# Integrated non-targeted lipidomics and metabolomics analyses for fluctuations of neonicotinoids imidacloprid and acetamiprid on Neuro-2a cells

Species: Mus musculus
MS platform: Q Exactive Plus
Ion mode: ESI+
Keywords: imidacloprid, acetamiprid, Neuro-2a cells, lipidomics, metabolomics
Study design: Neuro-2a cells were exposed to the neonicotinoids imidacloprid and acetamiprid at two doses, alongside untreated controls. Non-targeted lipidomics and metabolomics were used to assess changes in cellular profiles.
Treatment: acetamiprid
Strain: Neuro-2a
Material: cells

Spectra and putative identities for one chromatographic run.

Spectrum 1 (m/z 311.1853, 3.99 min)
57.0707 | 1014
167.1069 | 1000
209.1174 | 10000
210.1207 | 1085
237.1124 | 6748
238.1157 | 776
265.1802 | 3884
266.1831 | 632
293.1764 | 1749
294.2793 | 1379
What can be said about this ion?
Ion formula C17H27O5+; adduct and structure open.

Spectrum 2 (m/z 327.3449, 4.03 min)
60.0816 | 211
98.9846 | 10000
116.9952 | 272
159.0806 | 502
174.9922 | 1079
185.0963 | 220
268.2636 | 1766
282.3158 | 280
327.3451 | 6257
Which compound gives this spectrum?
No confident match or formula.

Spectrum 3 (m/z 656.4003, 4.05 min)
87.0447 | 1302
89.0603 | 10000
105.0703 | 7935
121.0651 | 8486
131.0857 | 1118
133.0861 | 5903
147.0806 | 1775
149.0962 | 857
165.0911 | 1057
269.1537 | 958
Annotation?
Ion C34H58NO11+, likely [M+NH4]+ of C34H54O11; structure open.
Structure candidates for C34H54O11 [M+NH4]+, most likely first: CC(c1ccccc1)c1ccc(OCCOCCOCCOCCOCCOCCOCCOCCOCCOCCO)cc1 (in silico), p=8%; CC(c1ccccc1)c1ccccc1OCCOCCOCCOCCOCCOCCOCCOCCOCCOCCO (in silico), p=3%; other, p=89%

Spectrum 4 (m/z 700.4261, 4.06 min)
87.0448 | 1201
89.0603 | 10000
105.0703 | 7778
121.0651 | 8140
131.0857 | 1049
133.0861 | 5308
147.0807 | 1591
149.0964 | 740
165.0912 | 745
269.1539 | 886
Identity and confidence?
Ion C36H62NO12+, likely [M+NH4]+ of C36H58O12; structure open.

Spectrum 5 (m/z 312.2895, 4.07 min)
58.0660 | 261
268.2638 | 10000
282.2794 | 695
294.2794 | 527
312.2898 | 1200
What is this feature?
Ion formula C19H38NO2+; adduct and structure open.

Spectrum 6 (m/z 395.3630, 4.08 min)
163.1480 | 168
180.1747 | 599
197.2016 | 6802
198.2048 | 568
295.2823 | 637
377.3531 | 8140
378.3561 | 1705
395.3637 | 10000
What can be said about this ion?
Ion formula C24H47N2O2+; adduct and structure open.

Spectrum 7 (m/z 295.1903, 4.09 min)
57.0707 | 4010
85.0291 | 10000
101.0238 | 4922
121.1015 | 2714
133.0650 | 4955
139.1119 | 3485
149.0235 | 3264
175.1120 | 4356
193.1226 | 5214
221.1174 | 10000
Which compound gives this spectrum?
Ion formula C17H27O4+; adduct and structure open.

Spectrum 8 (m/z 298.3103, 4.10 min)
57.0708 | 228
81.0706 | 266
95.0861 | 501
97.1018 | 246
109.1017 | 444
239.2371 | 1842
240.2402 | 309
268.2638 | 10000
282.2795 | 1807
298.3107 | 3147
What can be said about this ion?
Ion formula C19H40NO+; adduct and structure open.
Structure candidates for C19H40NO [M]+, most likely first: trimethyl(5-oxohexadecyl)azanium, CCCCCCCCCCCC(=O)CCCC[N+](C)(C)C, p=16%; other, p=84%

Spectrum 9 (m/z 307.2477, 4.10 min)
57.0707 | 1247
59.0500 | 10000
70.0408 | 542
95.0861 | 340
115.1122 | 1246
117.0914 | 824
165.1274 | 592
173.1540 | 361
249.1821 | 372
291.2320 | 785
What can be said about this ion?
Ion C16H35O5+, likely [M+H]+ of C16H34O5; structure open. Likely class: Organooxygen compounds.
Structure candidates for C16H34O5 [M+H]+, most likely first: CCCCOCC(C)OCC(C)OCC(C)OCC(C)O, p=30%; 3-[3-[3-(3-butoxypropoxy)propoxy]propoxy]propan-1-ol, CCCCOCCCOCCCOCCCOCCCO, p=24%; 2-[2-[2-(2-butoxypropoxy)propoxy]propoxy]propan-1-ol, CCCCOC(C)COC(C)COC(C)COC(C)CO, p=5%; other, p=41%

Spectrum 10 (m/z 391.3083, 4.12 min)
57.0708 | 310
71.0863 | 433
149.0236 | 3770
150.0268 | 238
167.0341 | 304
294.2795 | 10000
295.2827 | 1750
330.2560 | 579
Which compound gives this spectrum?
No confident match or formula.

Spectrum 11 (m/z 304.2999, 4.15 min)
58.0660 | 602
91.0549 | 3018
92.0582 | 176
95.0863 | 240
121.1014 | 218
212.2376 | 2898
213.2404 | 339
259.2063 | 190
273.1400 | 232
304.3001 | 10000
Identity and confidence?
Benzododecinium, CCCCCCCCCCCC[N+](C)(C)Cc1ccccc1 or a close isomer (C21H38N, [M]+).
Structure candidates for C21H38N [M]+, most likely first: Benzododecinium, CCCCCCCCCCCC[N+](C)(C)Cc1ccccc1, p=92%; other, p=8%

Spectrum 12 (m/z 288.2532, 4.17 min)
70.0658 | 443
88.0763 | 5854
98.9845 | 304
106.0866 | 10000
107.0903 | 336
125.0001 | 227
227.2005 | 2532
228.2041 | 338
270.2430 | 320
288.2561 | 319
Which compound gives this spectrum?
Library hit: Lauryl diethanolamide; C16H33NO3; [M+H]+; CCCCCCCCCCCC(=O)N(CCO)CCO. The spectrum does not place double bonds or branches.

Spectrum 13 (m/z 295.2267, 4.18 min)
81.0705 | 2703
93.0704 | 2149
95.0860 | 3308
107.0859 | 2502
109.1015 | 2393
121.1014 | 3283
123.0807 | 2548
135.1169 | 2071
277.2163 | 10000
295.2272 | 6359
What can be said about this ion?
Ion formula C18H31O3+; adduct and structure open.

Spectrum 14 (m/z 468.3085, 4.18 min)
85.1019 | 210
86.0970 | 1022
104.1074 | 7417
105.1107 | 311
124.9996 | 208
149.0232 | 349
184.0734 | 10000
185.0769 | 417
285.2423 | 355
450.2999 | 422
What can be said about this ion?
Lipid: LPC 14:0 (C22H46NO7P, [M+H]+).

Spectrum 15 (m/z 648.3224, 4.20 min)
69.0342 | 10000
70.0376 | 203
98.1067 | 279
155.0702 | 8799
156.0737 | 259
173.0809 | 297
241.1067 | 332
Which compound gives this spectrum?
Unknown.

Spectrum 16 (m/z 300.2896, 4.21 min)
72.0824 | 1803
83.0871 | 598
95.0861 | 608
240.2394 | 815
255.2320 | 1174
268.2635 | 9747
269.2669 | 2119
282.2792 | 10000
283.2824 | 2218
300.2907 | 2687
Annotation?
Ion formula C18H38NO2+; adduct and structure open.

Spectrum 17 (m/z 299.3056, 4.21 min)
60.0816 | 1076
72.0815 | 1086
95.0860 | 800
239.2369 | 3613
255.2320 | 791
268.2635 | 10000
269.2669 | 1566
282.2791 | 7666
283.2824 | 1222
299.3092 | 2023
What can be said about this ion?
Ion formula C18H39N2O+; adduct and structure open.

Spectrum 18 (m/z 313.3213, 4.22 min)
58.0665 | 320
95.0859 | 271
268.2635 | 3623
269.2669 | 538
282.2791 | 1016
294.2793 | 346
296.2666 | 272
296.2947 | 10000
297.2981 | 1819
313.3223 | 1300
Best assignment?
Ion formula C19H41N2O+; adduct and structure open.

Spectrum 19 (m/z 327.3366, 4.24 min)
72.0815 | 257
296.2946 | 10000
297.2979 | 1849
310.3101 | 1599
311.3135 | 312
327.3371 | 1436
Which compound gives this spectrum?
Ion C20H43N2O+, likely [M+H]+ of C20H42N2O; structure open.
Structure candidates for C20H42N2O [M+H]+, most likely first: N-[3-(methylamino)propyl]hexadecanamide, CCCCCCCCCCCCCCCC(=O)NCCCNC, p=29%; other, p=71%

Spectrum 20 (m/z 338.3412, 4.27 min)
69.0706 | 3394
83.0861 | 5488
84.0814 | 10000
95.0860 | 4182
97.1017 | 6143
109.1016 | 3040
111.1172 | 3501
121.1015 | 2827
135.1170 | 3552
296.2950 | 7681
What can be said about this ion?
Ion formula C22H44NO+; adduct and structure open.

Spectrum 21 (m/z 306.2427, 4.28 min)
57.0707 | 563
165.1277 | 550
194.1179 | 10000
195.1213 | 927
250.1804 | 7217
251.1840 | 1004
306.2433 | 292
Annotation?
Ion formula C19H32NO2+; adduct and structure open.

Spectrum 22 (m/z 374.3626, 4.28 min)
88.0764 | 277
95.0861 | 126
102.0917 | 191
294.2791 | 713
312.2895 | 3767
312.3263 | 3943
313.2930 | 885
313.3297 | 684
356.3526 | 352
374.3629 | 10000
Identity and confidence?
Best ion formula, uncertain: C22H48NO3+.
Structure candidates for C22H47NO3 [M+H]+, most likely first: 2-[hexadecyl-[2-(2-hydroxyethoxy)ethyl]amino]ethanol, CCCCCCCCCCCCCCCCN(CCO)CCOCCO, p=49%; other, p=51%

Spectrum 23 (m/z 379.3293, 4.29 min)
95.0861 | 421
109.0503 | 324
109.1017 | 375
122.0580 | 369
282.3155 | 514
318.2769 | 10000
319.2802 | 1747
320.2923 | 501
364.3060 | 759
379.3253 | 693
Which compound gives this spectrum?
No annotation.

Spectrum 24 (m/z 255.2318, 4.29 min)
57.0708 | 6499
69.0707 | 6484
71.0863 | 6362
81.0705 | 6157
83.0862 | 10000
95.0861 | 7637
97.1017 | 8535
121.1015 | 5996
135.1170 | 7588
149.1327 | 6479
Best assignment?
Ion formula C16H31O2+; adduct and structure open. Likely class: Fatty Acyls. Possibly formed in the source.

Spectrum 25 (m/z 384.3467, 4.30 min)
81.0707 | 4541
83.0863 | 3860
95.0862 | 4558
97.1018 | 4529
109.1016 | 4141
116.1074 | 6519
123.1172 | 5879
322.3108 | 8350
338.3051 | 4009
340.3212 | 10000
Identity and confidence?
Ion formula C23H46NO3+; adduct and structure open.

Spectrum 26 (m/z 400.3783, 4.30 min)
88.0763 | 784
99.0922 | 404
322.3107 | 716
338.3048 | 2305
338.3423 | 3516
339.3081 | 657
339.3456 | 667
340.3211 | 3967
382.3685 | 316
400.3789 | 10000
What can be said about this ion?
Ion formula C24H50NO3+; adduct and structure open.
Structure candidates, most likely first: CCCCCCCCC=CCCCCCCCCN(CCO)CCOCCO as [M+H]+, p=26%; tris(2-hydroxyethyl)-[(Z)-octadec-9-enyl]azanium, CCCCCCCCC=CCCCCCCCC[N+](CCO)(CCO)CCO as [M]+, p=3%; other, p=71%

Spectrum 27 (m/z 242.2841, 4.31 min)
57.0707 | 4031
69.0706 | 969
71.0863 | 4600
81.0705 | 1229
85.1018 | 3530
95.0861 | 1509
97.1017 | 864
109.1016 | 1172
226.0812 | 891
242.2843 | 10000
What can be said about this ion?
Ion formula C16H36N+; adduct and structure open. Likely class: Organonitrogen compounds.

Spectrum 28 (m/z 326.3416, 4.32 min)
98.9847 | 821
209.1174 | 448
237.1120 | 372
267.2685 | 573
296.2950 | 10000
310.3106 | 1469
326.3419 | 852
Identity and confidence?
Ion formula C21H44NO+; adduct and structure open.

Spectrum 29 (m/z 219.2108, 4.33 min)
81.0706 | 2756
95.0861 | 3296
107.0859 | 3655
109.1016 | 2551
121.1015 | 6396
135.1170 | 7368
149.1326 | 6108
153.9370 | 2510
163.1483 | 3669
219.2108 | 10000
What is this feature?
Ion formula C16H27+; adduct and structure open.

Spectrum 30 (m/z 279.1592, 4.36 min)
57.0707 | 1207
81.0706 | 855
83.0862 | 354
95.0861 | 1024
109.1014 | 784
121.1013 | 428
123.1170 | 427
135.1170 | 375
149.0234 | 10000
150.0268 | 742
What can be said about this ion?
Formula C16H22O4, ion [M+H]+. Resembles Dibutyl phthalate (CCCCOC(=O)c1ccccc1C(=O)OCCCC) but not peak for peak; possibly an isomer.

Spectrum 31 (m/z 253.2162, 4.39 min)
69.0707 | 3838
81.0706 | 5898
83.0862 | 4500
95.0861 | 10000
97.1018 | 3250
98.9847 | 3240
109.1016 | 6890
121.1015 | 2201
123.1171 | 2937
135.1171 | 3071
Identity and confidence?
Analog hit: FA 18:2;O | [M+H-H2O]+ | delta -26.0157 | -C2H2. Ion formula C16H29O2+. Treat the relationship as a lead only.

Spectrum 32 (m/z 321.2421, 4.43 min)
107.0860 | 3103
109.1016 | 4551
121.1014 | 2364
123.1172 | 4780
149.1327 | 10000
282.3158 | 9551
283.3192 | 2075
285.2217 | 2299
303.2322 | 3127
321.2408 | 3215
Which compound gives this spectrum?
Ion C20H33O3+, likely [M+H]+ of C20H32O3; structure open.

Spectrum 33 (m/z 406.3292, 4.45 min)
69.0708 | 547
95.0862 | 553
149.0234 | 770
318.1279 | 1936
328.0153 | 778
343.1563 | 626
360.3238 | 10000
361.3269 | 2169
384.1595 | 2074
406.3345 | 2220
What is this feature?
Ion formula C23H45NNaO3+; adduct and structure open. Another ion of the same compound would help confirm this.

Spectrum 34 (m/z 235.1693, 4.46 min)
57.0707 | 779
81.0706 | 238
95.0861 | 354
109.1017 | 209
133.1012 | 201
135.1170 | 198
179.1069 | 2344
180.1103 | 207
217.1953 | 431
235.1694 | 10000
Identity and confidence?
Ion C15H23O2+, likely [M+H]+ of C15H22O2; structure open.
Structure candidates for C15H22O2 [M+H]+, most likely first: 3,5-Ditert-butyl-4-hydroxybenzaldehyde, CC(C)(C)c1cc(C=O)cc(C(C)(C)C)c1O, p=19%; 3,5-Di-tert-butylsalicylaldehyde, CC(C)(C)c1cc(C=O)c(O)c(C(C)(C)C)c1, p=13%; 3,5-Di-tert-butylbenzoic acid, CC(C)(C)c1cc(C(=O)O)cc(C(C)(C)C)c1, p=4%; other, p=64%

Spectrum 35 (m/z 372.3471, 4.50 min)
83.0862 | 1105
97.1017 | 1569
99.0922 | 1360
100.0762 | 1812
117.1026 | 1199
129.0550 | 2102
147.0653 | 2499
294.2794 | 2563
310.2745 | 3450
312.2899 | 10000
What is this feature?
Ion formula C22H46NO3+; adduct and structure open.

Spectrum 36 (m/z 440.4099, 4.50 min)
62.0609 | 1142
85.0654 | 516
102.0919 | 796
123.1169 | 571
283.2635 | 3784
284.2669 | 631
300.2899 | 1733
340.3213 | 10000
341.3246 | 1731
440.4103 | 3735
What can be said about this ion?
Ion C27H54NO3+, likely [M+H]+ of C27H53NO3; structure open. Likely class: Fatty Acyls.
Structure candidates for C27H53NO3 [M+H]+, most likely first: CCCCCCCCCCCCCCCC(=O)OCCN1C(C)(C)CC(O)CC1(C)C (in silico), p=20%; other, p=80%

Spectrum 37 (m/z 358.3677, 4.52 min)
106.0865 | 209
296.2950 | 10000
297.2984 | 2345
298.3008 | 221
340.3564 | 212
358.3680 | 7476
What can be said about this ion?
Ion formula C22H48NO2+; adduct and structure open.

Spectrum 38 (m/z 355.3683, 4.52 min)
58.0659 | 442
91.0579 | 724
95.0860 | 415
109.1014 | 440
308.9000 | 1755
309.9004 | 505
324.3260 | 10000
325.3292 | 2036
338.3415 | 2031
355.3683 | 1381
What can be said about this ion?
Ion C22H47N2O+, likely [M+H]+ of C22H46N2O; structure open.
Structure candidates for C22H46N2O [M+H]+, most likely first: N-[3-(methylamino)propyl]octadecanamide, CCCCCCCCCCCCCCCCCC(=O)NCCCNC, p=18%; other, p=82%
